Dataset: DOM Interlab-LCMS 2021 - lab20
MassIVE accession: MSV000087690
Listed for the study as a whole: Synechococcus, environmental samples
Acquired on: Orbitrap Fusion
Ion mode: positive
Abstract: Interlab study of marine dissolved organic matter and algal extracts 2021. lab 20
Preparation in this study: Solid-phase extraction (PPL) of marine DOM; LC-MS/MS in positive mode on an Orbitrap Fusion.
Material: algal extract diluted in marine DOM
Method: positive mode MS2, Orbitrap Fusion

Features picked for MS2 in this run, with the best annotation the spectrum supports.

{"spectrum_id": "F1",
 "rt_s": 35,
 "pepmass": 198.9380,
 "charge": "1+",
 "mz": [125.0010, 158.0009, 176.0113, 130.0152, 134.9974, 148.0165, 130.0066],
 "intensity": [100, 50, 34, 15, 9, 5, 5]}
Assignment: Unassigned.

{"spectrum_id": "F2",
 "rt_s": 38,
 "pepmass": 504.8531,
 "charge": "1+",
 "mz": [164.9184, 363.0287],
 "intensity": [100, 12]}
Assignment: No annotation.

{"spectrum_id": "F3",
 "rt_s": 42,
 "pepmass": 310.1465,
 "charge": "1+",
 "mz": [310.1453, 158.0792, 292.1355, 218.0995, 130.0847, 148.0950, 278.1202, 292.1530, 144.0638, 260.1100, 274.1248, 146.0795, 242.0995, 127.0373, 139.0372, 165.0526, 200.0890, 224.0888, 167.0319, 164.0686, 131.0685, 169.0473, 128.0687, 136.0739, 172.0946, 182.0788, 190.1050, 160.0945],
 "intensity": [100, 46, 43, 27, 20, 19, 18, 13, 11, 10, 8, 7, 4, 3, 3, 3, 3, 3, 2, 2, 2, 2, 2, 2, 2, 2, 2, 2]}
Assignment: Composition C12H24NO8+; not identified further. Confidence 1.00.
Peak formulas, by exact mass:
m/z 310.1453 precursor
m/z 292.1355 C12H22NO7+ (H2O lost)
m/z 278.1202 C11H20NO7+ (CH4O lost)
m/z 274.1248 C12H20NO6+ (2 H2O lost)
m/z 260.1100 C11H18NO6+ (CH6O2 lost)
m/z 242.0995 C11H16NO5+ (CH8O3 lost)
m/z 224.0888 C11H14NO4+ (CH10O4 lost)
m/z 218.0995 C9H16NO5+ (C3H8O3 lost)
m/z 200.0890 C9H14NO4+
m/z 190.1050 C8H16NO4+
m/z 182.0788 C9H12NO3+
m/z 172.0946 C8H14NO3+
m/z 169.0473 C8H9O4+
m/z 167.0319 C8H7O4+
m/z 165.0526 C9H9O3+
m/z 164.0686 C9H10NO2+
m/z 160.0945 C7H14NO3+
m/z 158.0792 C7H12NO3+
m/z 148.0950 C6H14NO3+
m/z 146.0795 C6H12NO3+
m/z 144.0638 C6H10NO3+
m/z 139.0372 C7H7O3+
m/z 136.0739 C8H10NO+
m/z 131.0685 C6H11O3+
m/z 130.0847 C6H12NO2+
m/z 128.0687 C6H10NO2+
m/z 127.0373 C6H7O3+

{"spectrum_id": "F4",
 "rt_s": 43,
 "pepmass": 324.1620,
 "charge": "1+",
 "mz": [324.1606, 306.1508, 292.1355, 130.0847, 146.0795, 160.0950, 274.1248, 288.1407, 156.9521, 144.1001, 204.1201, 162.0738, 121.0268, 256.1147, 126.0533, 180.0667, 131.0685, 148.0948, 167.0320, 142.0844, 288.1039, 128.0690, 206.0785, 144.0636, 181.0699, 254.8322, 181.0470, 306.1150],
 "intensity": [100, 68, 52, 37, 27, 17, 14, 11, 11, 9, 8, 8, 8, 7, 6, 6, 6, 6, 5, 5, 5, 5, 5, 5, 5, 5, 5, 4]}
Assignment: Composition C13H26NO8+; not identified further. Confidence 1.00.
Peak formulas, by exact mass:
m/z 324.1606 precursor
m/z 306.1508 C13H24NO7+ (H2O lost)
m/z 292.1355 C12H22NO7+ (CH4O lost)
m/z 288.1407 C13H22NO6+ (2 H2O lost)
m/z 274.1248 C12H20NO6+ (CH6O2 lost)
m/z 256.1147 C12H18NO5+ (CH8O3 lost)
m/z 206.0785 C11H12NO3+
m/z 204.1201 C9H18NO4+
m/z 167.0320 C8H7O4+
m/z 162.0738 C6H12NO4+
m/z 160.0950 C7H14NO3+
m/z 148.0948 C6H14NO3+
m/z 146.0795 C6H12NO3+
m/z 144.1001 C7H14NO2+
m/z 144.0636 C6H10NO3+
m/z 142.0844 C7H12NO2+
m/z 131.0685 C6H11O3+
m/z 130.0847 C6H12NO2+
m/z 128.0690 C6H10NO2+
m/z 126.0533 C6H8NO2+
m/z 121.0268 C7H5O2+

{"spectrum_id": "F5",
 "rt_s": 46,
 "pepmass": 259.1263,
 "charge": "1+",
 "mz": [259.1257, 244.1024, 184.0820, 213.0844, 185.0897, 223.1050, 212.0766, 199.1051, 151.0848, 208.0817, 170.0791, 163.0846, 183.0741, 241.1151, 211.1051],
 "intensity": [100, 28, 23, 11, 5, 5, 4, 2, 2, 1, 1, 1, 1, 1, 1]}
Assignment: Likely formula C11H18N2O5 ([M+H]+, ion C11H19N2O5+). Confidence 1.00.
Peak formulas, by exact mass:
m/z 259.1257 precursor
m/z 244.1024 C10H16N2O5+•
m/z 241.1151 C11H17N2O4+ (H2O lost)
m/z 223.1050 C11H15N2O3+ (2 H2O lost)
m/z 213.0844 C9H13N2O4+ (C2H6O lost)
m/z 212.0766 C9H12N2O4+•
m/z 211.1051 C10H15N2O3+ (CH4O2 lost)
m/z 199.1051 C9H15N2O3+ (C2H4O2 lost)
m/z 185.0897 C8H13N2O3+ (C3H6O2 lost)
m/z 184.0820 C8H12N2O3+•
m/z 183.0741 C8H11N2O3+ (C3H8O2 lost)
m/z 170.0791 C8H12NO3+ (C3H7NO2 lost)
m/z 163.0846 C9H11N2O+ (C2H8O4 lost)
m/z 151.0848 C8H11N2O+
Structure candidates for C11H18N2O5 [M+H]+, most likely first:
aplysiapalythine C, CN=C1CC(O)(CO)CC(NCC(=O)O)=C1OC, p=0.29
COC1=C(NC=C(O)CO)CC(O)(CO)CC1=N (in silico), p=0.06
none of these, p=0.65

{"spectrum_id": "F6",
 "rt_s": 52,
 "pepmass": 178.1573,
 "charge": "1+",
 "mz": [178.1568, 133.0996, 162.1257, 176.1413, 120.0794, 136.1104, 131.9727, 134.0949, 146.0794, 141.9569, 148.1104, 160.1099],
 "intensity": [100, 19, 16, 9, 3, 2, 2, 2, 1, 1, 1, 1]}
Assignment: Likely formula C12H19N ([M+H]+, ion C12H20N+). Likely class: Benzene and substituted derivatives. Confidence 0.98.
Peak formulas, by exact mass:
m/z 178.1568 precursor
m/z 162.1257 C11H16N+ (CH4 lost)
m/z 148.1104 C10H14N+ (C2H6 lost)
m/z 136.1104 C9H14N+ (C3H6 lost)
m/z 134.0949 C9H12N+ (C3H8 lost)
m/z 133.0996 C10H13+ (C2H7N lost)
m/z 120.0794 C8H10N+ (C4H10 lost)
Structure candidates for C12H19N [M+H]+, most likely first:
2,6-Diisopropylaniline, CC(C)c1cccc(C(C)C)c1N, p=0.31
none of these, p=0.69

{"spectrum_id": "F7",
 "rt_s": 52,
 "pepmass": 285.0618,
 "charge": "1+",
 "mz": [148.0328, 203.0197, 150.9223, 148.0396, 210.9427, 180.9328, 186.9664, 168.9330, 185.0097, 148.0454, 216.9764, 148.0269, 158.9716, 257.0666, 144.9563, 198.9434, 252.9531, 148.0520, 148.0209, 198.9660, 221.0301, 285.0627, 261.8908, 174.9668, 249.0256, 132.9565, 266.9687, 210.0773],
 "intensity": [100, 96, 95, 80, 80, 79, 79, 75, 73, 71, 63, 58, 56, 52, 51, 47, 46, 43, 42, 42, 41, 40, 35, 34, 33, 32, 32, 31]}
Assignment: No confident match or formula.

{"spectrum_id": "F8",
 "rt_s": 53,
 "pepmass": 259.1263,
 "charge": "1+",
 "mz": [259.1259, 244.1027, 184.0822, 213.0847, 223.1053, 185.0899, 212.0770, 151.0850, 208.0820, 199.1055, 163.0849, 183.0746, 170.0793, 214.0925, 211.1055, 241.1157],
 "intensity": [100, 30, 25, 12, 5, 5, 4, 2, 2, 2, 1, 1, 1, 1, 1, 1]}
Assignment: Composition C11H19N2O5+; not identified further. Confidence 1.00.
Peak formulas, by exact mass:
m/z 259.1259 precursor
m/z 244.1027 C10H16N2O5+•
m/z 241.1157 C11H17N2O4+ (H2O lost)
m/z 223.1053 C11H15N2O3+ (2 H2O lost)
m/z 213.0847 C9H13N2O4+ (C2H6O lost)
m/z 212.0770 C9H12N2O4+•
m/z 211.1055 C10H15N2O3+ (CH4O2 lost)
m/z 199.1055 C9H15N2O3+ (C2H4O2 lost)
m/z 185.0899 C8H13N2O3+ (C3H6O2 lost)
m/z 184.0822 C8H12N2O3+•
m/z 183.0746 C8H11N2O3+ (C3H8O2 lost)
m/z 170.0793 C8H12NO3+ (C3H7NO2 lost)
m/z 163.0849 C9H11N2O+ (C2H8O4 lost)
m/z 151.0850 C8H11N2O+

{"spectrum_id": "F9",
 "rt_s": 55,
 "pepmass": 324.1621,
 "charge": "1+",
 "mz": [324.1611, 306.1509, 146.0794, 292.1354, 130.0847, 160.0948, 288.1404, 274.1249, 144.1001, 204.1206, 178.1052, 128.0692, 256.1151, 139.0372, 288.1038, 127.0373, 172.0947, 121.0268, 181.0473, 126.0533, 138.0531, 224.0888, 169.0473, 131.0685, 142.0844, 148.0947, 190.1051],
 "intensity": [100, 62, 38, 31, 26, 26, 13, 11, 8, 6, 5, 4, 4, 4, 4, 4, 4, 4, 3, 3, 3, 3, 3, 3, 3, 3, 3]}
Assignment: Likely formula C13H25NO8 ([M+H]+, ion C13H26NO8+). Confidence 0.97.
Peak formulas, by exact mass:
m/z 324.1611 precursor
m/z 306.1509 C13H24NO7+ (H2O lost)
m/z 292.1354 C12H22NO7+ (CH4O lost)
m/z 288.1404 C13H22NO6+ (2 H2O lost)
m/z 274.1249 C12H20NO6+ (CH6O2 lost)
m/z 256.1151 C12H18NO5+ (CH8O3 lost)
m/z 224.0888 C11H14NO4+
m/z 204.1206 C9H18NO4+
m/z 190.1051 C8H16NO4+
m/z 178.1052 C7H16NO4+
m/z 172.0947 C8H14NO3+
m/z 169.0473 C8H9O4+
m/z 160.0948 C7H14NO3+
m/z 148.0947 C6H14NO3+
m/z 146.0794 C6H12NO3+
m/z 144.1001 C7H14NO2+
m/z 142.0844 C7H12NO2+
m/z 139.0372 C7H7O3+
m/z 138.0531 C7H8NO2+
m/z 131.0685 C6H11O3+
m/z 130.0847 C6H12NO2+
m/z 128.0692 C6H10NO2+
m/z 127.0373 C6H7O3+
m/z 126.0533 C6H8NO2+
m/z 121.0268 C7H5O2+

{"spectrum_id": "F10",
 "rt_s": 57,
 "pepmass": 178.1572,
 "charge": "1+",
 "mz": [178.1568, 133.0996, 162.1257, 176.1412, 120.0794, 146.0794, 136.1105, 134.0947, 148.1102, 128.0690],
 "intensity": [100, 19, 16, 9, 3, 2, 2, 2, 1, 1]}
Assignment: Likely formula C12H19N ([M+H]+, ion C12H20N+). Confidence 0.98.
Peak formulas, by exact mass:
m/z 178.1568 precursor
m/z 162.1257 C11H16N+ (CH4 lost)
m/z 148.1102 C10H14N+ (C2H6 lost)
m/z 136.1105 C9H14N+ (C3H6 lost)
m/z 134.0947 C9H12N+ (C3H8 lost)
m/z 133.0996 C10H13+ (C2H7N lost)
m/z 120.0794 C8H10N+ (C4H10 lost)
Structure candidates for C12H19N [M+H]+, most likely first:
2,6-Diisopropylaniline, CC(C)c1cccc(C(C)C)c1N, p=0.31
none of these, p=0.69

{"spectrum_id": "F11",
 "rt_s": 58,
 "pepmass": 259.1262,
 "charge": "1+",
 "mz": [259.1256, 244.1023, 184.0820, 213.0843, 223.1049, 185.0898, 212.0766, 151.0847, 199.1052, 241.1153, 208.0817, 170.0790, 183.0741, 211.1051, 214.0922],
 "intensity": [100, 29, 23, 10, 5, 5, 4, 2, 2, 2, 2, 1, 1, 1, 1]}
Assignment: Likely formula C11H18N2O5 ([M+H]+, ion C11H19N2O5+). Confidence 1.00.
Peak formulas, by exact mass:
m/z 259.1256 precursor
m/z 244.1023 C10H16N2O5+•
m/z 241.1153 C11H17N2O4+ (H2O lost)
m/z 223.1049 C11H15N2O3+ (2 H2O lost)
m/z 213.0843 C9H13N2O4+ (C2H6O lost)
m/z 212.0766 C9H12N2O4+•
m/z 211.1051 C10H15N2O3+ (CH4O2 lost)
m/z 199.1052 C9H15N2O3+ (C2H4O2 lost)
m/z 185.0898 C8H13N2O3+ (C3H6O2 lost)
m/z 184.0820 C8H12N2O3+•
m/z 183.0741 C8H11N2O3+ (C3H8O2 lost)
m/z 170.0790 C8H12NO3+ (C3H7NO2 lost)
m/z 151.0847 C8H11N2O+
Structure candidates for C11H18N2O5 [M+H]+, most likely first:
aplysiapalythine C, CN=C1CC(O)(CO)CC(NCC(=O)O)=C1OC, p=0.29
COC1=C(NC=C(O)CO)CC(O)(CO)CC1=N (in silico), p=0.06
none of these, p=0.65

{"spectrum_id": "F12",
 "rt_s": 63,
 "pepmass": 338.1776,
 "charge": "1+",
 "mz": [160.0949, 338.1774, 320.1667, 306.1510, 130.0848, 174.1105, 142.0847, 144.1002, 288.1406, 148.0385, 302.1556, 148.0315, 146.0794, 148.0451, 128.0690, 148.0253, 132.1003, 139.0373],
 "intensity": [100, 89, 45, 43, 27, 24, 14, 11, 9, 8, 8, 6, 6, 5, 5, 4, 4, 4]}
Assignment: Likely formula C14H27NO8 ([M+H]+, ion C14H28NO8+). Likely class: Organooxygen compounds. Confidence 0.95.
Peak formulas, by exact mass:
m/z 338.1774 precursor
m/z 320.1667 C14H26NO7+ (H2O lost)
m/z 306.1510 C13H24NO7+ (CH4O lost)
m/z 302.1556 C14H24NO6+ (2 H2O lost)
m/z 288.1406 C13H22NO6+ (CH6O2 lost)
m/z 174.1105 C8H16NO3+
m/z 160.0949 C7H14NO3+
m/z 148.0385 C8H6NO2+
m/z 146.0794 C6H12NO3+
m/z 144.1002 C7H14NO2+
m/z 142.0847 C7H12NO2+
m/z 139.0373 C7H7O3+
m/z 132.1003 C6H14NO2+
m/z 130.0848 C6H12NO2+
m/z 128.0690 C6H10NO2+

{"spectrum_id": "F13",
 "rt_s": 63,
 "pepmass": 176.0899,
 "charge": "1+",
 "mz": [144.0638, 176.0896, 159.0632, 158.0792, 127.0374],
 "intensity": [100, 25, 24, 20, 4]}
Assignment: Likely formula C7H13NO4 ([M+H]+, ion C7H14NO4+). Confidence 0.77.
Peak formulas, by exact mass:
m/z 176.0896 precursor
m/z 159.0632 C7H11O4+ (NH3 lost)
m/z 158.0792 C7H12NO3+ (H2O lost)
m/z 144.0638 C6H10NO3+ (CH4O lost)
m/z 127.0374 C6H7O3+ (CH7NO lost)
Structure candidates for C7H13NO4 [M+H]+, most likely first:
dimethyl 2-aminopentanedioate, COC(=O)CCC(N)C(=O)OC, p=0.11
none of these, p=0.89

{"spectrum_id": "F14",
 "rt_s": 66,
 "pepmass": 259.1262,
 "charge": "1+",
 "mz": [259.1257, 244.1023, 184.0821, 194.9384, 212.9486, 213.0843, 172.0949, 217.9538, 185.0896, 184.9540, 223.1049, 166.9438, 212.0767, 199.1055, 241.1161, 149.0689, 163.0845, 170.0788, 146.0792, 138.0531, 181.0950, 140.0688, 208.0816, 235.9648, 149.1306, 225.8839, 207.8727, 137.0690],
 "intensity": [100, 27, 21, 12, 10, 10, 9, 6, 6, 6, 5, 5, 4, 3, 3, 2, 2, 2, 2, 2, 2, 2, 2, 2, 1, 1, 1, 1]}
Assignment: Likely formula C11H18N2O5 ([M+H]+, ion C11H19N2O5+). Confidence 0.99.
Peak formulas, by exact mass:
m/z 259.1257 precursor
m/z 244.1023 C10H16N2O5+•
m/z 241.1161 C11H17N2O4+ (H2O lost)
m/z 223.1049 C11H15N2O3+ (2 H2O lost)
m/z 213.0843 C9H13N2O4+ (C2H6O lost)
m/z 212.0767 C9H12N2O4+•
m/z 199.1055 C9H15N2O3+ (C2H4O2 lost)
m/z 185.0896 C8H13N2O3+ (C3H6O2 lost)
m/z 184.0821 C8H12N2O3+•
m/z 181.0950 C9H13N2O2+ (C2H6O3 lost)
m/z 172.0949 C8H14NO3+ (C3H5NO2 lost)
m/z 170.0788 C8H12NO3+ (C3H7NO2 lost)
m/z 163.0845 C9H11N2O+ (C2H8O4 lost)
m/z 149.0689 C8H9N2O+
m/z 146.0792 C6H12NO3+
m/z 140.0688 C7H10NO2+
m/z 138.0531 C7H8NO2+
m/z 137.0690 C7H9N2O+

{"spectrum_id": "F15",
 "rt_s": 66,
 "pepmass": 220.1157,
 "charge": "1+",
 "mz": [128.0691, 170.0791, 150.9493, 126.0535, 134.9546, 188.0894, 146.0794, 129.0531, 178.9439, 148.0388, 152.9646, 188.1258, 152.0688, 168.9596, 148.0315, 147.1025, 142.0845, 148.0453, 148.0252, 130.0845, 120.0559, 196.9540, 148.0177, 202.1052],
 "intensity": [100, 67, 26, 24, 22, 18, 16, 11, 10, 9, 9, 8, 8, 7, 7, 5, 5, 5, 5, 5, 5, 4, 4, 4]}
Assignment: Likely formula C9H17NO5 ([M+H]+, ion C9H18NO5+). Confidence 0.94.
Peak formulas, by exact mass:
m/z 202.1052 C9H16NO4+ (H2O lost)
m/z 188.0894 C8H14NO4+ (CH4O lost)
m/z 170.0791 C8H12NO3+ (CH6O2 lost)
m/z 152.0688 C8H10NO2+ (CH8O3 lost)
m/z 146.0794 C6H12NO3+ (C3H6O2 lost)
m/z 142.0845 C7H12NO2+ (C2H6O3 lost)
m/z 130.0845 C6H12NO2+ (C3H6O3 lost)
m/z 129.0531 C6H9O3+ (C3H9NO2 lost)
m/z 128.0691 C6H10NO2+ (C3H8O3 lost)
m/z 126.0535 C6H8NO2+ (C3H10O3 lost)

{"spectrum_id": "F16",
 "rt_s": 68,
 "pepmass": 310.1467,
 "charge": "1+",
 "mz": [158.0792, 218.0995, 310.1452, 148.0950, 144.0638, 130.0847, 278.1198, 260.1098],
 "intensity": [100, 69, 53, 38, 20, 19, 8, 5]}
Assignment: Composition C12H24NO8+; not identified further. Confidence 0.97.
Peak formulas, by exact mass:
m/z 310.1452 precursor
m/z 278.1198 C11H20NO7+ (CH4O lost)
m/z 260.1098 C11H18NO6+ (CH6O2 lost)
m/z 218.0995 C9H16NO5+ (C3H8O3 lost)
m/z 158.0792 C7H12NO3+
m/z 148.0950 C6H14NO3+
m/z 144.0638 C6H10NO3+
m/z 130.0847 C6H12NO2+

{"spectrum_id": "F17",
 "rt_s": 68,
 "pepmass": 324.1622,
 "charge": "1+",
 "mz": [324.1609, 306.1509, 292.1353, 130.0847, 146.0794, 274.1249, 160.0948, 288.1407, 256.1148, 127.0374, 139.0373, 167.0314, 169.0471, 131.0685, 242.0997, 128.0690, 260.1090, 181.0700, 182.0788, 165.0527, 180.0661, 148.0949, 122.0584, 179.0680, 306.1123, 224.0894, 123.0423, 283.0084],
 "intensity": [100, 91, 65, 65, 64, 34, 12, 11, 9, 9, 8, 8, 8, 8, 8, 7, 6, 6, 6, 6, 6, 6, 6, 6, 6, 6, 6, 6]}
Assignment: Composition C13H26NO8+; not identified further. Confidence 1.00.
Peak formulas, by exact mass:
m/z 324.1609 precursor
m/z 306.1509 C13H24NO7+ (H2O lost)
m/z 292.1353 C12H22NO7+ (CH4O lost)
m/z 288.1407 C13H22NO6+ (2 H2O lost)
m/z 274.1249 C12H20NO6+ (CH6O2 lost)
m/z 260.1090 C11H18NO6+ (C2H8O2 lost)
m/z 256.1148 C12H18NO5+ (CH8O3 lost)
m/z 242.0997 C11H16NO5+ (C2H10O3 lost)
m/z 224.0894 C11H14NO4+
m/z 179.0680 C10H11O3+
m/z 169.0471 C8H9O4+
m/z 167.0314 C8H7O4+
m/z 165.0527 C9H9O3+
m/z 160.0948 C7H14NO3+
m/z 148.0949 C6H14NO3+
m/z 146.0794 C6H12NO3+
m/z 139.0373 C7H7O3+
m/z 131.0685 C6H11O3+
m/z 130.0847 C6H12NO2+
m/z 128.0690 C6H10NO2+
m/z 127.0374 C6H7O3+
m/z 123.0423 C7H7O2+
m/z 122.0584 C7H8NO+

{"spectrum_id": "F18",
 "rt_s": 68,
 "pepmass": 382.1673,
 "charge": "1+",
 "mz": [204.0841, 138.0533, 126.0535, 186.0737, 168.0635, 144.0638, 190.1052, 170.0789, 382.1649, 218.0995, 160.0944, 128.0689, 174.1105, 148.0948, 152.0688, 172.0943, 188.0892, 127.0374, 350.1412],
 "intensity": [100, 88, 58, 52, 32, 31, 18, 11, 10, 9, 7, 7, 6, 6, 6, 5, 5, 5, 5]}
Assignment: Likely formula C15H27NO10 ([M+H]+, ion C15H28NO10+). Confidence 0.95.
Peak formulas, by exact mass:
m/z 382.1649 precursor
m/z 350.1412 C14H24NO9+ (CH4O lost)
m/z 218.0995 C9H16NO5+
m/z 204.0841 C8H14NO5+
m/z 190.1052 C8H16NO4+
m/z 188.0892 C8H14NO4+
m/z 186.0737 C8H12NO4+
m/z 174.1105 C8H16NO3+
m/z 172.0943 C8H14NO3+
m/z 170.0789 C8H12NO3+
m/z 168.0635 C8H10NO3+
m/z 160.0944 C7H14NO3+
m/z 152.0688 C8H10NO2+
m/z 148.0948 C6H14NO3+
m/z 144.0638 C6H10NO3+
m/z 138.0533 C7H8NO2+
m/z 128.0689 C6H10NO2+
m/z 127.0374 C6H7O3+
m/z 126.0535 C6H8NO2+

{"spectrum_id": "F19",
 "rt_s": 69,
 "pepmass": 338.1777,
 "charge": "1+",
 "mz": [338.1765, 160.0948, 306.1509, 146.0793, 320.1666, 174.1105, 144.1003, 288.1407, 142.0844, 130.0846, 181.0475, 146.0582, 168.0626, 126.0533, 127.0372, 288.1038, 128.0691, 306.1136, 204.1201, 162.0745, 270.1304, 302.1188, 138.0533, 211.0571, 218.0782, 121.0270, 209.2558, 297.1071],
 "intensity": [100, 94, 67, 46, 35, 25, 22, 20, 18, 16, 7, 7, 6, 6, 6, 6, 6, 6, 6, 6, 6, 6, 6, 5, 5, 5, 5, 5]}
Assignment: Composition C14H28NO8+; not identified further. Confidence 1.00.
Peak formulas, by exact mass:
m/z 338.1765 precursor
m/z 320.1666 C14H26NO7+ (H2O lost)
m/z 306.1509 C13H24NO7+ (CH4O lost)
m/z 288.1407 C13H22NO6+ (CH6O2 lost)
m/z 270.1304 C13H20NO5+ (CH8O3 lost)
m/z 204.1201 C9H18NO4+
m/z 181.0475 C9H9O4+
m/z 174.1105 C8H16NO3+
m/z 168.0626 C8H10NO3+
m/z 162.0745 C6H12NO4+
m/z 160.0948 C7H14NO3+
m/z 146.0793 C6H12NO3+
m/z 146.0582 C9H8NO+
m/z 144.1003 C7H14NO2+
m/z 142.0844 C7H12NO2+
m/z 138.0533 C7H8NO2+
m/z 130.0846 C6H12NO2+
m/z 128.0691 C6H10NO2+
m/z 127.0372 C6H7O3+
m/z 126.0533 C6H8NO2+
m/z 121.0270 C7H5O2+

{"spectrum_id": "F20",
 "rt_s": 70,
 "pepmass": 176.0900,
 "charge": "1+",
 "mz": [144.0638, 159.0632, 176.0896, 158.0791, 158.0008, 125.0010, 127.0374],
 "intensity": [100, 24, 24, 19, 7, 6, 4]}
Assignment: Likely formula C7H13NO4 ([M+H]+, ion C7H14NO4+). Confidence 0.77.
Peak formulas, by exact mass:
m/z 176.0896 precursor
m/z 159.0632 C7H11O4+ (NH3 lost)
m/z 158.0791 C7H12NO3+ (H2O lost)
m/z 144.0638 C6H10NO3+ (CH4O lost)
m/z 127.0374 C6H7O3+ (CH7NO lost)
Structure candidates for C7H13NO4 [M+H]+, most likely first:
dimethyl 2-aminopentanedioate, COC(=O)CCC(N)C(=O)OC, p=0.11
none of these, p=0.89

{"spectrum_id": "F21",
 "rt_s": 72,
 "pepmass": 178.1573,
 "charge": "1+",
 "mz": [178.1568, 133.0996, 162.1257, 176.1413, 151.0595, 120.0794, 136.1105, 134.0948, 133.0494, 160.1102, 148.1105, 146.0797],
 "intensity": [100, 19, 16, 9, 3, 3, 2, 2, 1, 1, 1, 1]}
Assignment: Likely formula C12H19N ([M+H]+, ion C12H20N+). Confidence 0.97.
Peak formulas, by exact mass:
m/z 178.1568 precursor
m/z 162.1257 C11H16N+ (CH4 lost)
m/z 148.1105 C10H14N+ (C2H6 lost)
m/z 136.1105 C9H14N+ (C3H6 lost)
m/z 134.0948 C9H12N+ (C3H8 lost)
m/z 133.0996 C10H13+ (C2H7N lost)
m/z 120.0794 C8H10N+ (C4H10 lost)
Structure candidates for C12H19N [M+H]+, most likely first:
2,6-Diisopropylaniline, CC(C)c1cccc(C(C)C)c1N, p=0.30
none of these, p=0.70

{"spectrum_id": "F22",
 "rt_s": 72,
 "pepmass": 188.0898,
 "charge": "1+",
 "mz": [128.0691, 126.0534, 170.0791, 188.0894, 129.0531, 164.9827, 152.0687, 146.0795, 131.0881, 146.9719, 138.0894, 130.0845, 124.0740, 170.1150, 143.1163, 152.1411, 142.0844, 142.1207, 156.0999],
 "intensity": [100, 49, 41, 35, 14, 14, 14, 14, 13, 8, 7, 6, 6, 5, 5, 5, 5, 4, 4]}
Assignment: Composition C8H14NO4+; not identified further. Confidence 1.00.
Peak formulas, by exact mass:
m/z 188.0894 precursor
m/z 170.0791 C8H12NO3+ (H2O lost)
m/z 152.0687 C8H10NO2+ (2 H2O lost)
m/z 146.0795 C6H12NO3+ (C2H2O lost)
m/z 142.0844 C7H12NO2+ (CH2O2 lost)
m/z 130.0845 C6H12NO2+ (C2H2O2 lost)
m/z 129.0531 C6H9O3+ (C2H5NO lost)
m/z 128.0691 C6H10NO2+ (C2H4O2 lost)
m/z 126.0534 C6H8NO2+ (C2H6O2 lost)
m/z 124.0740 C7H10NO+ (CH2O2 + H2O lost)
